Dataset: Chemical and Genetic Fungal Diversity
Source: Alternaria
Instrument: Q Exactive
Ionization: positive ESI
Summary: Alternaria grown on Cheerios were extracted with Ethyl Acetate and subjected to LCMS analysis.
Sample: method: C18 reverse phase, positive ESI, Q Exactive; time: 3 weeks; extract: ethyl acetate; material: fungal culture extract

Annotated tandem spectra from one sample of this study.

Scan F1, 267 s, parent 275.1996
above 70% of base peak: 275.199 [C18H27O2+ (precursor)]
30-70%: 95.085 [C7H11+]
10-30%: 107.085 [C8H11+]; 109.101 [C8H13+]; 119.085 [C9H11+]; 133.101 [C10H13+]; 145.101 [C11H13+]; 147.116 [C11H15+]; 157.101 [C12H13+]; 257.080
Interpretation: Ion formula C18H27O2+; adduct and structure open. Estimated probability 1.00.

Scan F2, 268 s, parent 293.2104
above 70% of base peak: 161.132 [C12H17+]; 257.080
30-70%: 95.085 [C7H11+]; 107.085 [C8H11+]; 119.085 [C9H11+]; 145.101 [C11H13+]; 159.116 [C12H15+]; 249.111; 275.199 [C18H27O2+]; 293.210 [C18H29O3+ (precursor)]
Interpretation: Ion formula C18H29O3+; adduct and structure open. Estimated probability 1.00.

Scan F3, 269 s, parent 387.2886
above 70% of base peak: 149.132 [C11H17+]
30-70%: 93.070 [C7H9+]; 95.085 [C7H11+]; 107.085 [C8H11+]; 121.101
10-30%: 81.070 [C6H9+]; 109.101 [C8H13+]; 119.085 [C9H11+]; 133.101 [C10H13+]; 247.166
Interpretation: Ion formula probably C25H39O3+. Estimated probability 0.86.

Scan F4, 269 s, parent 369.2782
above 70% of base peak: 369.277 [C25H37O2+ (precursor)]
30-70%: 81.070 [C6H9+]; 93.070 [C7H9+]; 95.085 [C7H11+]; 107.085 [C8H11+]; 109.101 [C8H13+]; 121.101; 133.101 [C10H13+]; 351.267 [C25H35O+]
10-30%: 135.116 [C10H15+]
Interpretation: Ion formula C25H37O2+; adduct and structure open. Estimated probability 1.00.

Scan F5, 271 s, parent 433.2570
above 70% of base peak: 433.258 [C25H37O6+ (precursor)]
10-30%: 81.070 [C6H9+]; 93.070 [C7H9+]; 95.085 [C7H11+]; 107.085 [C8H11+]; 119.085 [C9H11+]; 133.101 [C10H13+]; 187.111 [C13H15O+]; 397.236 [C25H33O4+]; 415.248 [C25H35O5+]
Interpretation: Ion formula C25H37O6+; adduct and structure open. Estimated probability 0.99.

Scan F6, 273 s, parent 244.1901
above 70% of base peak: 226.179 [C13H24NO2+]
10-30%: 163.148 [C12H19+]; 180.174 [C12H22N+]
below 10%: 81.070 [C6H9+]; 83.085 [C6H11+]; 95.085 [C7H11+]; 97.101 [C7H13+]; 107.085 [C8H11+]; 181.158 [C12H21O+]; 198.185 [C12H24NO+]
Interpretation: C13H26NO3+; most likely C13H25NO3 as [M+H]+. No structure assigned. Estimated probability 0.99.
Chance of each structure for C13H25NO3 [M+H]+: 13-amino-13-oxotridecanoic acid, NC(=O)CCCCCCCCCCCC(=O)O (in silico), p=0.21; none of these, p=0.79

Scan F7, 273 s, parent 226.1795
above 70% of base peak: 226.179 [C13H24NO2+ (precursor)]
30-70%: 163.148 [C12H19+]; 180.174 [C12H22N+]
10-30%: 81.070 [C6H9+]; 83.085 [C6H11+]; 95.085 [C7H11+]; 97.101 [C7H13+]; 107.085 [C8H11+]; 121.101; 181.158 [C12H21O+]
Interpretation: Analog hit: FA 13:1;O2 | [M+H-H2O]+ | delta -0.9840 | +HN -O. Ion formula C13H24NO2+. Probably O replaced by NH (such as acid to amide); the site is not known. The link is tentative. Co-elutes with F6, which gives this ion as a fragment: possibly formed in the source.

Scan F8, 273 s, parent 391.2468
above 70% of base peak: 149.023 [C8H5O3+]
30-70%: 355.225 [C23H31O3+]; 373.236 [C23H33O4+]
10-30%: 71.085 [C5H11+]; 135.080 [C9H11O+]; 137.096 [C9H13O+]; 165.090 [C10H13O2+]; 247.168 [C16H23O2+]; 337.215 [C23H29O2+]; 391.249 [C23H35O5+ (precursor)]
Interpretation: Ion formula C23H35O5+; adduct and structure open. Estimated probability 0.99.

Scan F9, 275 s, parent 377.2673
above 70% of base peak: 95.085 [C7H11+]; 359.257 [C23H35O3+]
30-70%: 85.065 [C5H9O+]; 97.065 [C6H9O+]; 341.246 [C23H33O2+]; 377.269 [C23H37O4+ (precursor)]
10-30%: 93.070 [C7H9+]; 107.085 [C8H11+]; 177.089; 259.169 [C17H23O2+]
Interpretation: Ion formula C23H37O4+; adduct and structure open. Estimated probability 1.00.

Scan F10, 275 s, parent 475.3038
above 70% of base peak: 71.049 [C4H7O+]
30-70%: 111.080 [C7H11O+]
10-30%: 69.070 [C5H9+]; 81.070 [C6H9+]; 83.085 [C6H11+]; 93.070 [C7H9+]; 95.085 [C7H11+]; 107.085 [C8H11+]; 129.091 [C7H13O2+]; 429.299 [C27H41O4+]
Interpretation: Ion formula C28H43O6+; adduct and structure open. Estimated probability 0.99.

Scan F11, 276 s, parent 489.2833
above 70% of base peak: 71.049 [C4H7O+]; 111.080 [C7H11O+]
30-70%: 81.070 [C6H9+]; 83.085 [C6H11+]; 109.064 [C7H9O+]; 127.075 [C7H11O2+]; 187.075 [C12H11O2+]; 189.091 [C12H13O2+]; 205.122 [C13H17O2+]; 471.227
Interpretation: Ion formula C28H41O7+; adduct and structure open. Estimated probability 0.99.

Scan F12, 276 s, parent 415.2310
above 70% of base peak: 58.065 [C3H8N+]
30-70%: 312.170 [C18H22N3O2+]
10-30%: 171.149 [C9H19N2O+]; 189.102 [C11H13N2O+]; 199.144 [C10H19N2O2+]; 217.097 [C12H13N2O2+]; 256.180 [C16H22N3+]; 302.149 [C16H20N3O3+]; 330.180 [C18H24N3O3+]; 415.234 [C22H31N4O4+ (precursor)]
Interpretation: Formula C22H30N4O4, ion [M+H]+. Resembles Tentoxin (CC(C)CC1NC(=O)C(C)N(C)C(=O)CNC(=O)C(=Cc2ccccc2)N(C)C1=O) but not peak for peak; possibly an isomer.

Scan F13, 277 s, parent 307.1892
above 70% of base peak: 289.179 [C18H25O3+]; 307.188 [C18H27O4+ (precursor)]
30-70%: 147.116 [C11H15+]; 149.096 [C10H13O+]; 205.158 [C14H21O+]
10-30%: 95.085 [C7H11+]; 107.085 [C8H11+]; 121.101; 145.101 [C11H13+]; 219.174 [C15H23O+]
Interpretation: Ion formula C18H27O4+; adduct and structure open. Estimated probability 1.00.

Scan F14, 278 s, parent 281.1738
above 70% of base peak: 263.163 [C16H23O3+]
30-70%: 235.168 [C15H23O2+]; 245.153 [C16H21O2+]; 281.174 [C16H25O4+ (precursor)]
10-30%: 95.085 [C7H11+]; 99.080 [C6H11O+]; 137.059 [C8H9O2+]; 165.090 [C10H13O2+]; 183.065 [C9H11O4+]; 217.158 [C15H21O+]
Interpretation: Ion formula C16H25O4+; adduct and structure open. Estimated probability 1.00.

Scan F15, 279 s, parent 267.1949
above 70% of base peak: 231.174 [C16H23O+]; 249.184 [C16H25O2+]
30-70%: 71.085 [C5H11+]; 99.080 [C6H11O+]; 117.069 [C9H9+]; 133.101 [C10H13+]; 135.080 [C9H11O+]; 139.039 [C7H7O3+]; 189.163 [C14H21+]
10-30%: 93.070 [C7H9+]
Interpretation: C16H27O3+; most likely C16H26O3 as [M+H]+. No structure assigned. Estimated probability 0.80.

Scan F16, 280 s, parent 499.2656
above 70% of base peak: 499.265 [C27H40NaO7+ (precursor)]
30-70%: 233.078 [C11H14NaO4+]
below 10%: 161.057 [C8H10NaO2+]; 173.057 [C9H10NaO2+]; 234.085 [C11H15NaO4+•]; 341.171 [C19H26NaO4+]; 369.166 [C20H26NaO5+]; 370.173; 439.244 [C25H36NaO5+]
Interpretation: C27H40NaO7+; most likely C27H40O7 as [M+Na]+. No structure assigned. Estimated probability 0.97.

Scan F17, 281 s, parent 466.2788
above 70% of base peak: 413.231 [C25H33O5+]; 431.242 [C25H35O6+]; 466.282 [C25H40NO7+ (precursor)]
30-70%: 85.065 [C5H9O+]; 95.085 [C7H11+]; 107.085 [C8H11+]; 121.101; 395.220 [C25H31O4+]; 447.309
10-30%: 113.059 [C6H9O2+]
Interpretation: Ion formula C25H40NO7+; adduct and structure open. Estimated probability 0.97.

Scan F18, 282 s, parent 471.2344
above 70% of base peak: 471.233 [C25H36NaO7+ (precursor)]
10-30%: 191.067 [C9H12NaO3+]; 220.106; 427.244 [C24H36NaO5+]
below 10%: 125.021 [C4H6NaO3+]; 192.075; 219.099 [C11H16NaO3+]; 252.096; 357.166 [C19H26NaO5+]; 428.248
Interpretation: C25H36NaO7+; most likely C25H36O7 as [M+Na]+. No structure assigned. Estimated probability 0.99.

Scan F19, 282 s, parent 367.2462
above 70% of base peak: 275.200 [C18H27O2+]; 367.249 [C21H35O5+ (precursor)]
30-70%: 71.085; 99.080; 107.085 [C8H11+]; 121.101; 133.101 [C10H13+]; 141.091; 149.096 [C10H13O+]
10-30%: 93.070 [C7H9+]
Interpretation: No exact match. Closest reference: FA 18:2;O3 ([M+H-H2O]+ 311.2217), shifted by +56.0262 (+C3H4O). Ion formula C21H35O5+. Treat the relationship as a lead only.

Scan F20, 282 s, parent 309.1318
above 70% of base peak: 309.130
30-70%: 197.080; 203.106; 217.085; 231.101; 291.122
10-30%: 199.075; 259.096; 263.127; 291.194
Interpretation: No confident match or formula.
